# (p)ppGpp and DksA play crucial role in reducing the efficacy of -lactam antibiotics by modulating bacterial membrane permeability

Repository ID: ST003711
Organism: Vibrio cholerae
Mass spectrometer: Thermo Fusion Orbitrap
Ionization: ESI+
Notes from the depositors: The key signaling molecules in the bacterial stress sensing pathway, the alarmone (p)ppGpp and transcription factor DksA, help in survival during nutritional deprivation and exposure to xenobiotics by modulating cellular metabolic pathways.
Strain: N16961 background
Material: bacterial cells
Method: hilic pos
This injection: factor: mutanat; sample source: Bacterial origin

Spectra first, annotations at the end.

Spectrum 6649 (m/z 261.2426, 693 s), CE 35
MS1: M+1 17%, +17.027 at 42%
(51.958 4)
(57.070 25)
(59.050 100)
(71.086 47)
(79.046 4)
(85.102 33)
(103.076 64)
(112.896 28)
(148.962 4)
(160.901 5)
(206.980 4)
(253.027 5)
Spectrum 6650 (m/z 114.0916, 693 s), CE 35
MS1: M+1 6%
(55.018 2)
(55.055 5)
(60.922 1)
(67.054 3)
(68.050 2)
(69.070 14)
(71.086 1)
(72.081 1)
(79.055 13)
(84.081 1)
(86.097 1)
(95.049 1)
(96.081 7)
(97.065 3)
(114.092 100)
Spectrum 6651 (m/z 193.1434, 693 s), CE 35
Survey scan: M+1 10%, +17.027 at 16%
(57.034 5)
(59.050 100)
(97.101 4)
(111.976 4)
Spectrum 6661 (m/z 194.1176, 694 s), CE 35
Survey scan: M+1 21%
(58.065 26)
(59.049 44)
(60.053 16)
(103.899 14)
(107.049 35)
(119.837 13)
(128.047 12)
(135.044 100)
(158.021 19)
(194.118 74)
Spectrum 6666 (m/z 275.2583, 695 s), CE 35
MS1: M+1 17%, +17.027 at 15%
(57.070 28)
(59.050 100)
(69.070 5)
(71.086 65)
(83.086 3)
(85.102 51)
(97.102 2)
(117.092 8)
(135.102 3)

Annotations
6649 (261.2426): Likely formula C15H32O3 ([M+H]+, ion C15H33O3+).
Peak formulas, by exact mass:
- 103.076 C5H11O2+
- 85.102 C6H13+
- 71.086 C5H11+
- 59.050 C3H7O+
- 57.070 C4H9+
Possible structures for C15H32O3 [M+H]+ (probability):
- 1-[2-(2-methoxyethoxy)ethoxy]decane, CCCCCCCCCCOCCOCCOC (0.45)
- not listed (0.55)
6650 (114.0916): Composition C6H12NO+; not identified further.
Peak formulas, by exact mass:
- 114.092 C6H12NO+ (precursor)
- 97.065 C6H9O+
- 96.081 C6H10N+
- 86.097 C5H12N+
- 84.081 C5H10N+
- 79.055 C6H7+
- 72.081 C4H10N+
- 71.086 C5H11+
- 69.070 C5H9+
- 68.050 C4H6N+
- 67.054 C5H7+
- 55.055 C4H7+
- 55.018 C3H3O+
6651 (193.1434): Likely formula C9H20O4 ([M+H]+, ion C9H21O4+). Estimated probability 0.98.
Peak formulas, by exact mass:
- 59.050 C3H7O+
- 57.034 C3H5O+
Possible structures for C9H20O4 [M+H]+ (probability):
- 2-[2-(2-hydroxypropoxy)propoxy]propan-1-ol, CC(O)COC(C)COC(C)CO (0.12)
- 3-[3-(3-hydroxypropoxy)propoxy]propan-1-ol, OCCCOCCCOCCCO (0.07)
- 1-[2-(2-hydroxypropoxy)propoxy]propan-2-ol, CC(O)COCC(C)OCC(C)O (0.03)
- not listed (0.78)
6661 (194.1176): Composition C11H16NO2+; not identified further.
Peak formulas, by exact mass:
- 194.118 C11H16NO2+ (precursor)
- 135.044 C8H7O2+
- 107.049 C7H7O+
- 59.049 C3H7O+
- 58.065 C3H8N+
Possible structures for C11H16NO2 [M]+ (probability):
- (4-carboxyphenyl)methyl-trimethylazanium, C[N+](C)(C)Cc1ccc(C(=O)O)cc1 (0.33)
- not listed (0.67)
6666 (275.2583): Likely formula C16H34O3 ([M+H]+, ion C16H35O3+). Estimated probability 0.99.
Peak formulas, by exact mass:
- 117.092 C6H13O2+
- 85.102 C6H13+
- 71.086 C5H11+
- 69.070 C5H9+
- 59.050 C3H7O+
- 57.070 C4H9+
Possible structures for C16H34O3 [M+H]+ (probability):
- 1-(1-decoxypropan-2-yloxy)propan-2-ol, CCCCCCCCCCOCC(C)OCC(C)O (0.11)
- CC(C)CCCC(C)CCOCC(C)OCC(C)O (in silico) (0.08)
- not listed (0.81)
